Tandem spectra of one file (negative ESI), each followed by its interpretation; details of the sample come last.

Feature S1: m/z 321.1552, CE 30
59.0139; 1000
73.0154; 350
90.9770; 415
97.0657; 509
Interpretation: Ion formula C14H25O8-; adduct and structure open. Elutes at 4.9 min.
Fragment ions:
  59.0139 C2H3O2-
  97.0657 C6H9O-

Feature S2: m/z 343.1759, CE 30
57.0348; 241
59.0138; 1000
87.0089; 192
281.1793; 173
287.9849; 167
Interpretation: Ion formula C17H27O7-; adduct and structure open. Elutes at 5.2 min.
Fragment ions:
  57.0348 C3H5O-
  59.0138 C2H3O2-
  87.0089 C3H3O3-

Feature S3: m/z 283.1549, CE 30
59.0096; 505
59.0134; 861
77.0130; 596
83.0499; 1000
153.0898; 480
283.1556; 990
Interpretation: Ion formula C15H23O5-; adduct and structure open. Elutes at 5.0 min.
Fragment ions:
  59.0134 C2H3O2-
  83.0499 C5H7O-
  283.1556 C15H23O5- (precursor)

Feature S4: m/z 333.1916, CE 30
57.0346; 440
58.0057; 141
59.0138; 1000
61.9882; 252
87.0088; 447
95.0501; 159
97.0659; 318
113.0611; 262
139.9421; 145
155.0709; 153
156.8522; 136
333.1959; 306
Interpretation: Ion formula C16H29O7-; adduct and structure open. This ion alone may not settle the call. Elutes at 4.9 min.
Fragment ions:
  57.0346 C3H5O-
  59.0138 C2H3O2-
  87.0088 C3H3O3-
  95.0501 C6H7O-
  97.0659 C6H9O-
  113.0611 C6H9O2-
  155.0709 C8H11O3- (C8H18O4 lost)

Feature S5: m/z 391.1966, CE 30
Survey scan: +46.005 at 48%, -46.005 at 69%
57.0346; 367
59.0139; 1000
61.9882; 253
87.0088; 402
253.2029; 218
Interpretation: Ion formula C18H31O9-; adduct and structure open. Elutes at 4.9 min.
Fragment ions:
  57.0346 C3H5O-
  59.0139 C2H3O2-
  87.0088 C3H3O3-

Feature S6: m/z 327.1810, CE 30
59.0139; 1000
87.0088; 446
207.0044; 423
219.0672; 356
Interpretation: Ion formula C17H27O6-; adduct and structure open. Elutes at 5.1 min.
Fragment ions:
  59.0139 C2H3O2-
  87.0088 C3H3O3-

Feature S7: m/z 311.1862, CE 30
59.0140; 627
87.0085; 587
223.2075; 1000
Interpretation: Ion formula C17H27O5-; adduct and structure open. Elutes at 5.8 min.
Fragment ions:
  59.0140 C2H3O2-
  87.0085 C3H3O3-
  223.2075 C15H27O- (C2O4 lost)

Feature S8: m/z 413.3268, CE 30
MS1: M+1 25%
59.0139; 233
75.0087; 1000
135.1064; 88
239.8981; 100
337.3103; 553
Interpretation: Best ion formula, uncertain: C24H45O5-. Elutes at 5.5 min.
Fragment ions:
  59.0139 C2H3O2-
  75.0087 C2H3O3-
  337.3103 C22H41O2- (C2H4O3 lost)

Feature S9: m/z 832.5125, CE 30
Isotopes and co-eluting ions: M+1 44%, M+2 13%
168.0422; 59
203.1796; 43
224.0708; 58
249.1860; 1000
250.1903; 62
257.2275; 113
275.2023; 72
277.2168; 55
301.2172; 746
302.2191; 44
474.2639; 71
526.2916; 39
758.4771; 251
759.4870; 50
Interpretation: [M+CH3COO]- of PC 16:3_20:5, C44H72NO8P (rule-based lipid annotation). Elutes at 5.7 min.
Fragment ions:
  168.0422 C4H11NO4P-
  203.1796 C15H23-
  224.0708 C14H10NO2-
  249.1860 C16H25O2-
  257.2275 C19H29-
  275.2023 C18H27O2-
  277.2168 C18H29O2-
  301.2172 C20H29O2-
  474.2639 C23H41NO7P-
  758.4771 C43H69NO8P- (C3H6O2 lost)

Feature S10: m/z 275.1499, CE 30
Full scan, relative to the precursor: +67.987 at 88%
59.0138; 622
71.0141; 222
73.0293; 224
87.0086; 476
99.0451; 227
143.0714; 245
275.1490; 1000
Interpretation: Ion formula C13H23O6-; adduct and structure open. Elutes at 4.9 min.
Fragment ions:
  59.0138 C2H3O2-
  71.0141 C3H3O2-
  73.0293 C3H5O2-
  87.0086 C3H3O3- (C10H20O3 lost)
  99.0451 C5H7O2- (C8H16O4 lost)
  143.0714 C7H11O3- (C6H12O3 lost)
  275.1490 C13H23O6- (precursor)

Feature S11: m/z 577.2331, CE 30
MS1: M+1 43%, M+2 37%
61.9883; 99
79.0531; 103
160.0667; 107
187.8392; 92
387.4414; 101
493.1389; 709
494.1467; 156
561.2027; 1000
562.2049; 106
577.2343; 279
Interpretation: Not annotated. Elutes at 4.9 min.

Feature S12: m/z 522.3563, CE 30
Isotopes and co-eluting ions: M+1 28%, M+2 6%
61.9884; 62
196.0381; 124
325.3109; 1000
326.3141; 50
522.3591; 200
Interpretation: lysophosphatidylethanolamine; LPE 21:0; C26H54NO7P; [M-H]-. The spectrum gives chain length, not branching or attachment site. Elutes at 5.7 min.
Fragment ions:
  196.0381 C5H11NO5P-
  325.3109 C21H41O2- (C5H12NO5P lost)
  522.3591 C26H53NO7P- (precursor)

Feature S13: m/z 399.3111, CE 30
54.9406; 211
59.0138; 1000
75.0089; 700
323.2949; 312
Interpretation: Ion formula C23H43O5-; adduct and structure open. Elutes at 5.0 min.
Fragment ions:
  59.0138 C2H3O2-
  75.0089 C2H3O3-
  323.2949 C21H39O2- (C2H4O3 lost)

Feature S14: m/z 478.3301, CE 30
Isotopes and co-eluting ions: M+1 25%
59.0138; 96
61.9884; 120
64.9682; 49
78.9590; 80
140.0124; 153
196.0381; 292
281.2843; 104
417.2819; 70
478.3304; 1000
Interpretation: Ion formula C24H49NO6P-; adduct and structure open. Class: Glycerophospholipids. Elutes at 5.0 min.
Fragment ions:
  59.0138 C2H3O2-
  78.9590 O3P-
  140.0124 C2H7NO4P-
  196.0381 C5H11NO5P-
  281.2843 C19H37O- (C5H12NO5P lost)
  478.3304 C24H49NO6P- (precursor)

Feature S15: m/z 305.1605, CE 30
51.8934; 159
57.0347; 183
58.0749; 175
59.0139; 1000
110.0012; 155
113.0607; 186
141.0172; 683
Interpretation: Ion formula C14H25O7-; adduct and structure open. This ion alone may not settle the call. Elutes at 5.5 min.
Fragment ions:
  57.0347 C3H5O-
  59.0139 C2H3O2-
  113.0607 C6H9O2- (C8H16O5 lost)

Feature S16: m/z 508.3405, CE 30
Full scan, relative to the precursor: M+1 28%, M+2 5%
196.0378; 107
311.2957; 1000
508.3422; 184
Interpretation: lysophosphatidylethanolamine; LPE 20:0; C25H52NO7P; [M-H]-. Elutes at 5.1 min.
Fragment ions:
  196.0378 C5H11NO5P-
  311.2957 C20H39O2- (C5H12NO5P lost)
  508.3422 C25H51NO7P- (precursor)

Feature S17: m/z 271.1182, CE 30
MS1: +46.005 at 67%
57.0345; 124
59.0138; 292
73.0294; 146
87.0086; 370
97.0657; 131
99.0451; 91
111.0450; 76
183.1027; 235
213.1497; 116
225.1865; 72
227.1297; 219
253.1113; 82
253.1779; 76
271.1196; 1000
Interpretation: Ion formula C13H19O6-; adduct and structure open. Elutes at 4.9 min.
Fragment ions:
  57.0345 C3H5O-
  59.0138 C2H3O2-
  73.0294 C3H5O2- (C10H14O4 lost)
  87.0086 C3H3O3- (C10H16O3 lost)
  97.0657 C6H9O- (C7H10O5 lost)
  99.0451 C5H7O2- (C8H12O4 lost)
  111.0450 C6H7O2- (C7H12O4 lost)
  183.1027 C10H15O3- (C3H4O3 lost)
  227.1297 C12H19O4- (CO2 lost)
  271.1196 C13H19O6- (precursor)

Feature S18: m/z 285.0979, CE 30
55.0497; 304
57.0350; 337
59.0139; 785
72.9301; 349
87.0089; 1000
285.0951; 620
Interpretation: Ion formula C13H17O7-; adduct and structure open. Elutes at 4.9 min.
Fragment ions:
  57.0350 C3H5O-
  59.0139 C2H3O2-
  87.0089 C3H3O3- (C10H14O4 lost)
  285.0951 C13H17O7- (precursor)

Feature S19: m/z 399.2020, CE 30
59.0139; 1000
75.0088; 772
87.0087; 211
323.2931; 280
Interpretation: Ion formula C20H31O8-; adduct and structure open. Elutes at 5.0 min.
Fragment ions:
  59.0139 C2H3O2-
  75.0088 C2H3O3-
  87.0087 C3H3O3-

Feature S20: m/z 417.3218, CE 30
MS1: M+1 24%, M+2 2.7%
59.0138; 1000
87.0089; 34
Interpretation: Ion formula C23H45O6-; adduct and structure open. Elutes at 5.5 min.
Fragment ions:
  59.0138 C2H3O2-

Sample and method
Sample origin: Caenorhabditis elegans
Mass spectrometer: Thermo Orbitrap ID-X Tribrid
Genotype: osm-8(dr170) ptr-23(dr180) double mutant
Method: negative mode lipidomics, C18
Medium: NGM plates with OP50, 51 mM NaCl
Time: day 1 adult
Material: whole worms (day 1 adults)
Run details: sample source: C.Elegans tissue
Dataset: Soma to neuron communication links stress adaptation to stress avoidance behavior
